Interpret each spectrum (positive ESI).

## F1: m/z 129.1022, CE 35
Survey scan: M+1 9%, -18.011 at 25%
strong (>30%): 129.102 [C6H13N2O+ (precursor)] 111.091 [C6H11N2+ (loss of H2O)] 68.049 [C4H6N+ (loss of C2H7NO)] 44.049 [C2H6N+ (loss of C4H7NO)]
medium (5-30%): 112.075 [C6H10NO+ (loss of NH3)] 94.065 [C6H8N+ (loss of H2O + NH3)] 88.076 [C4H10NO+ (loss of C2H3N)] 88.050 82.052 72.081 [C4H10N+ (loss of C2H3NO)] 71.049 [C4H7O+ (loss of C2H6N2)] 70.065 [C4H8N+ (loss of C2H5NO)] 67.054 [C5H7+ (loss of CH6N2O)] 59.060 [C2H7N2+ (loss of C4H6O)] 56.049 [C3H6N+ (loss of C3H7NO)] 44.013 [CH2NO+ (loss of C5H11N)] 42.034 [C2H4N+ (loss of C4H9NO)] 41.038 [C3H5+ (loss of C3H8N2O)]
weak (<5%): 111.055 69.070 [C5H9+ (loss of CH4N2O)] 51.950 43.018 [C2H3O+ (loss of C4H10N2)]
-> Ion formula C6H13N2O+; adduct and structure open. Confidence 0.94. RT = 7.2 min

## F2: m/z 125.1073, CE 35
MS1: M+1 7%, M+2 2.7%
strong (>30%): 125.107 [C7H13N2+ (precursor)] 69.045 [C3H5N2+ (loss of C4H8)]
medium (5-30%): 110.084 109.076 [C6H9N2+ (loss of CH4)] 95.060 [C5H7N2+ (loss of C2H6)] 57.070 [C4H9+ (loss of C3H4N2)] 42.034 [C2H4N+ (loss of C5H9N)] 41.038 [C3H5+ (loss of C4H8N2)]
weak (<5%): 97.028 85.003 84.063 84.044 84.030 83.060 81.045 65.939 43.018
-> Ion formula C7H13N2+; adduct and structure open. Confidence 1.00. RT = 7.2 min

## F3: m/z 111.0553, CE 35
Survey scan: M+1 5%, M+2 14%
strong (>30%): 111.055 [C5H7N2O+ (precursor)]
medium (5-30%): 96.068 94.028 [C5H4NO+ (loss of NH3)] 93.045 [C5H5N2+ (loss of H2O)] 83.060 [C4H7N2+ (loss of CO)] 82.052 56.049 [C3H6N+ (loss of C2HNO)] 42.034 [C2H4N+ (loss of C3H3NO)]
weak (<5%): 108.060 94.065 84.044 [C4H6NO+ (loss of HCN)] 70.065 66.034 [C4H4N+ (loss of CH3NO)] 43.018 [C2H3O+ (loss of C3H4N2)] 41.039 [C3H5+ (loss of C2H2N2O)]
-> Ion formula C5H7N2O+; adduct and structure open. May be an in-source fragment. Confidence 1.00. RT = 7.2 min

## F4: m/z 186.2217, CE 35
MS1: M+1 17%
strong (>30%): 186.221 [C12H28N+ (precursor)] 130.159 [C8H20N+ (loss of C4H8)] 121.966 62.929 57.070 [C4H9+ (loss of C8H19N)]
medium (5-30%): 144.982 85.076 74.096 [C4H12N+ (loss of C8H16)] 41.038 [C3H5+ (loss of C9H23N)]
weak (<5%): 136.883 103.955 98.105 86.096 [C5H12N+ (loss of C7H16)] 72.081 68.049 44.049 43.018 42.034 40.928
-> Ion formula C12H28N+; adduct and structure open. Confidence 1.00. RT = 7.2 min

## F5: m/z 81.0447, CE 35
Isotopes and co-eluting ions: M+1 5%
strong (>30%): 81.045 [C4H5N2+ (precursor)] 54.034 [C3H4N+ (loss of HCN)] 40.018 [C2H2N+ (loss of C2H3N)]
medium (5-30%): 79.054 75.105
-> Ion formula C4H5N2+; adduct and structure open. Confidence 1.00. RT = 7.2 min

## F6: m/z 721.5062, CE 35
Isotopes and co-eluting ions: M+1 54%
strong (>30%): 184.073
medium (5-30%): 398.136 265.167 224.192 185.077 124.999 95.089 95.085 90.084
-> Unassigned. RT = 7.2 min

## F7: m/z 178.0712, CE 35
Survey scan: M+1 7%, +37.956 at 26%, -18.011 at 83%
strong (>30%): 97.028 [C5H5O2+ (loss of CH7NO3)] 85.028 [C4H5O2+ (loss of C2H7NO3)]
medium (5-30%): 160.060 [C6H10NO4+ (loss of H2O)] 143.034 [C6H7O4+ (loss of H2O + NH3)] 125.023 [C6H5O3+ (loss of 2 H2O + NH3)] 119.049 101.047 100.039 [C4H6NO2+ (loss of C2H6O3)] 96.044 [C5H6NO+ (loss of CH6O4)] 91.054 73.028 [C3H5O2+ (loss of C3H7NO3)] 69.033 [C4H5O+ (loss of C2H7NO4)] 61.028 [C2H5O2+ (loss of C4H7NO3)] 60.044 [C2H6NO+ (loss of C4H6O4)] 58.065 [C3H8N+ (loss of C3H4O5)] 57.033 [C3H5O+ (loss of C3H7NO4)] 45.033 [C2H5O+ (loss of C4H7NO4)] 43.018 [C2H3O+ (loss of C4H9NO4)] 41.038 [C3H5+ (loss of C3H7NO5)]
weak (<5%): 151.161 84.044 [C4H6NO+ (loss of C2H6O4)] 71.013 [C3H3O2+ (loss of C3H9NO3)] 48.989 44.049 [C2H6N+ (loss of C4H6O5)]
-> Ion formula C6H12NO5+; adduct and structure open. Confidence 0.98. RT = 7.2 min

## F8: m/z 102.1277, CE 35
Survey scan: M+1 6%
strong (>30%): 102.127 [C6H16N+ (precursor)] 58.065 [C3H8N+ (loss of C3H8)]
medium (5-30%): 74.096 [C4H12N+ (loss of C2H4)] 72.081 [C4H10N+ (loss of C2H6)] 61.028 46.065 [C2H8N+ (loss of C4H8)]
weak (<5%): 44.049 [C2H6N+ (loss of C4H10)] 43.018 42.034
-> Ion formula C6H16N+; adduct and structure open. Class: Organonitrogen compounds. Confidence 1.00. RT = 7.2 min

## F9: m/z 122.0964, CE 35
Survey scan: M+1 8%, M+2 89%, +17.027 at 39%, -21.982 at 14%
strong (>30%): 122.096 [C8H12N+ (precursor)]
medium (5-30%): 79.054 [C6H7+ (loss of C2H5N)]
weak (<5%): 107.073 [C7H9N+•] 106.065 [C7H8N+ (loss of CH4)] 104.071 100.890 95.049 91.864 91.054 [C7H7+ (loss of CH5N)] 81.070 [C6H9+ (loss of C2H3N)] 77.039 [C6H5+ (loss of C2H7N)] 74.059 67.054 [C5H7+ (loss of C3H5N)] 66.046 57.033 56.049 [C3H6N+ (loss of C5H6)] 53.038 [C4H5+ (loss of C4H7N)] 42.034 [C2H4N+ (loss of C6H8)] 41.038 [C3H5+ (loss of C5H7N)]
-> Ion C8H12N+, likely [M+H]+ of C8H11N; structure open. Confidence 0.96. RT = 7.2 min.
Structure candidates for C8H11N [M+H]+, most likely first: 2,4,6-Trimethylpyridine, Cc1cc(C)nc(C)c1 (0.51) | 2,3,6-trimethylpyridine, Cc1ccc(C)c(C)n1 (0.06) | something else (0.43)

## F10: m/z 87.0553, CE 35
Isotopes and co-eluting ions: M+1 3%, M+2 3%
strong (>30%): 87.055 [C3H7N2O+ (precursor)] 45.045 43.018 [C2H3O+ (loss of CH4N2)]
medium (5-30%): 69.053
weak (<5%): 60.044 [C2H6NO+ (loss of HCN)] 46.065 42.034 [C2H4N+ (loss of CH3NO)]
-> Ion formula C3H7N2O+; adduct and structure open. Confidence 1.00. RT = 7.2 min

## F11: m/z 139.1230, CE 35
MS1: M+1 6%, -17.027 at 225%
strong (>30%): 139.123 [C8H15N2+ (precursor)] 83.060 [C4H7N2+ (loss of C4H8)]
medium (5-30%): 124.099 123.091 [C7H11N2+ (loss of CH4)] 109.076 [C6H9N2+ (loss of C2H6)] 57.070 [C4H9+ (loss of C4H6N2)] 56.965 43.018 41.038 [C3H5+ (loss of C5H10N2)]
weak (<5%): 121.040 111.055 85.094 82.052 77.929 76.912 69.044 [C3H5N2+ (loss of C5H10)] 62.925 42.034 [C2H4N+ (loss of C6H11N)]
-> Ion formula C8H15N2+; adduct and structure open. Confidence 0.99. RT = 7.3 min.
Structure candidates, most likely first: 5-tert-butyl-2-methyl-1H-imidazole, Cc1ncc(C(C)(C)C)[nH]1 as [M+H]+ (0.05) | C4mim, CCCCn1cc[n+](C)c1 as [M]+ (0.04) | 2-tert-butyl-1,4-dihydropyrazine, CC(C)(C)C1=CNC=CN1 as [M+H]+ (0.03) | something else (0.88)

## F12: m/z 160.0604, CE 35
strong (>30%): 160.060 [C6H10NO4+ (precursor)] 143.034 [C6H7O4+ (loss of NH3)] 125.023 [C6H5O3+ (loss of H2O + NH3)] 112.058 101.047 97.028 [C5H5O2+ (loss of CH5NO2)] 96.064 85.028 [C4H5O2+ (loss of C2H5NO2)] 72.044 [C3H6NO+ (loss of C3H4O3)] 69.033 [C4H5O+ (loss of C2H5NO3)] 41.038 [C3H5+ (loss of C3H5NO4)]
medium (5-30%): 147.069 114.055 [C5H8NO2+ (loss of CH2O2)] 96.044 [C5H6NO+ (loss of CH2O2 + H2O)] 83.039 83.036 68.950 68.049 [C4H6N+ (loss of C2H4O4)] 64.928 64.013 44.049 [C2H6N+ (loss of C4H4O4)] 43.018 [C2H3O+ (loss of C4H7NO3)] 42.034 [C2H4N+ (loss of C4H6O4)]
-> Ion formula C6H10NO4+; adduct and structure open. Confidence 0.98. RT = 7.3 min

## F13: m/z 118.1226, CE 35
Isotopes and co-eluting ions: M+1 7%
strong (>30%): 86.096 [C5H12N+ (loss of CH4O)]
medium (5-30%): 118.122 [C6H16NO+ (precursor)]
weak (<5%): 101.120 100.112 74.060 58.065 [C3H8N+ (loss of C3H8O)]
-> Ion formula C6H16NO+; adduct and structure open. Confidence 1.00. RT = 7.3 min

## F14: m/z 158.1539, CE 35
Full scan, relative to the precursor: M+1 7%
strong (>30%): 158.154 [C9H20NO+ (precursor)] 58.065 [C3H8N+ (loss of C6H12O)]
medium (5-30%): 85.065 [C5H9O+ (loss of C4H11N)] 81.070 [C6H9+ (loss of C3H11NO)] 57.070 [C4H9+ (loss of C5H11NO)]
weak (<5%): 123.117 [C9H15+ (loss of H2O + NH3)] 102.091 [C5H12NO+ (loss of C4H8)] 67.054 [C5H7+ (loss of C4H13NO)] 41.038 [C3H5+ (loss of C6H15NO)]
-> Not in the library, but it fragments like 1,2,2,6,6-Pentamethylpiperidin-4-ol (CN1C(C)(C)CC(O)CC1(C)C) offset by -14.0157 = -CH2. (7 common, 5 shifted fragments) Likely C9H19NO, observed as [M+H]+. Reads as one CH2 fewer (demethylated form or lower homolog). RT = 7.3 min

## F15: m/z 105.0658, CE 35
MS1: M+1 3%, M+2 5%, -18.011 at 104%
strong (>30%): 105.066 [C3H9N2O2+ (precursor)] 87.055 [C3H7N2O+ (loss of H2O)] 61.028 [C2H5O2+ (loss of CH4N2)] 45.045 43.018 [C2H3O+ (loss of CH6N2O)]
medium (5-30%): 60.044 [C2H6NO+ (loss of CH3NO)]
weak (<5%): 100.011
-> Ion C3H9N2O2+, likely [M+H]+ of C3H8N2O2; structure open. Confidence 0.94. RT = 7.3 min.
Structure candidates for C3H8N2O2 [M+H]+, most likely first: 3-hydrazinylpropanoic acid, NNCCC(=O)O (0.07) | CN=NC(C)(O)O (in silico) (0.07) | something else (0.86)

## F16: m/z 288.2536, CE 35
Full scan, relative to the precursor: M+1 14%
strong (>30%): 106.086 [C4H12NO2+ (loss of C12H22O)] 88.075 [C4H10NO+]
medium (5-30%): 288.253 [C16H34NO3+ (precursor)] 227.201 [C14H27O2+ (loss of C2H7NO)] 70.065 [C4H8N+] 57.070 [C4H9+]
weak (<5%): 95.085 [C7H11+ (loss of C9H23NO3)] 81.070 [C6H9+] 71.085 [C5H11+] 59.060
-> [M+H]+ of Lauryl diethanolamide (C16H33NO3); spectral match. CCCCCCCCCCCC(=O)N(CCO)CCO Chain, branch and double-bond positions are not determined. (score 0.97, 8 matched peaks). RT = 7.3 min

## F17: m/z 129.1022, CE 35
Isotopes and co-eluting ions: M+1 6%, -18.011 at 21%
strong (>30%): 129.102 [C6H13N2O+ (precursor)] 111.091 [C6H11N2+ (loss of H2O)] 44.049 [C2H6N+ (loss of C4H7NO)]
medium (5-30%): 112.075 [C6H10NO+ (loss of NH3)] 95.049 88.076 [C4H10NO+ (loss of C2H3N)] 88.050 84.080 [C5H10N+ (loss of CH3NO)] 72.081 [C4H10N+ (loss of C2H3NO)] 71.049 [C4H7O+ (loss of C2H6N2)] 70.065 [C4H8N+ (loss of C2H5NO)] 68.049 [C4H6N+ (loss of C2H7NO)] 59.060 [C2H7N2+ (loss of C4H6O)] 55.054 [C4H7+ (loss of C2H6N2O)] 43.054 [C3H7+ (loss of C3H6N2O)] 42.034 [C2H4N+ (loss of C4H9NO)]
weak (<5%): 102.849 69.070 [C5H9+ (loss of CH4N2O)] 67.054 [C5H7+ (loss of CH6N2O)]
-> Ion formula C6H13N2O+; adduct and structure open. Confidence 0.94. RT = 7.3 min

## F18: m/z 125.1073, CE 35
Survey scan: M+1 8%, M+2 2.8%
strong (>30%): 125.107 [C7H13N2+ (precursor)] 69.044 [C3H5N2+ (loss of C4H8)]
medium (5-30%): 110.084 109.076 [C6H9N2+ (loss of CH4)] 95.060 [C5H7N2+ (loss of C2H6)] 84.044 57.070 [C4H9+ (loss of C3H4N2)] 42.034 [C2H4N+ (loss of C5H9N)] 41.038 [C3H5+ (loss of C4H8N2)]
weak (<5%): 99.884 97.028 96.068 84.063 81.044 [C4H5N2+ (loss of C3H8)] 48.935 45.033 43.037 43.018
-> Ion formula C7H13N2+; adduct and structure open. Class: Azoles. Confidence 1.00. RT = 7.3 min

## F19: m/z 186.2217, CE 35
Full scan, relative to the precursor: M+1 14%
strong (>30%): 186.221 [C12H28N+ (precursor)] 130.159 [C8H20N+ (loss of C4H8)] 62.929 57.070 [C4H9+ (loss of C8H19N)]
medium (5-30%): 121.966 103.955 85.076 74.096 [C4H12N+ (loss of C8H16)] 41.038 [C3H5+ (loss of C9H23N)]
weak (<5%): 170.811 144.982 133.070 128.143 [C8H18N+ (loss of C4H10)] 112.938 96.951 95.098 94.115 72.081 [C4H10N+ (loss of C8H18)] 70.065 44.049 41.923
-> Ion formula C12H28N+; adduct and structure open. Class: Organonitrogen compounds. Confidence 1.00. RT = 7.3 min

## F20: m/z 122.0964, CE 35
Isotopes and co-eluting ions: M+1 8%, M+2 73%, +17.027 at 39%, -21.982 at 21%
strong (>30%): 122.096 [C8H12N+ (precursor)]
medium (5-30%): 107.073 [C7H9N+•] 79.054 [C6H7+ (loss of C2H5N)]
weak (<5%): 113.913 106.065 [C7H8N+ (loss of CH4)] 104.070 95.049 91.054 [C7H7+ (loss of CH5N)] 81.070 [C6H9+ (loss of C2H3N)] 66.046 65.038 [C5H5+ (loss of C3H7N)] 60.026 57.033 56.049 [C3H6N+ (loss of C5H6)] 53.038 [C4H5+ (loss of C4H7N)] 42.034 [C2H4N+ (loss of C6H8)] 41.039 [C3H5+ (loss of C5H7N)]
-> Ion C8H12N+, likely [M+H]+ of C8H11N; structure open. Class: Pyridines and derivatives. Confidence 0.96. RT = 7.3 min.
Structure candidates for C8H11N [M+H]+, most likely first: 2,4,6-Trimethylpyridine, Cc1cc(C)nc(C)c1 (0.51) | 2,3,6-trimethylpyridine, Cc1ccc(C)c(C)n1 (0.06) | something else (0.43)

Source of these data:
Organism or sample type: Homo sapiens
MS platform: Thermo Orbitrap Fusion Lumos Tribrid
Health: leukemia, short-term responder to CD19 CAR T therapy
Treatment: rapamycin (mTOR inhibitor)
Material: CAR-T cells
Method: HILIC positive mode
Project: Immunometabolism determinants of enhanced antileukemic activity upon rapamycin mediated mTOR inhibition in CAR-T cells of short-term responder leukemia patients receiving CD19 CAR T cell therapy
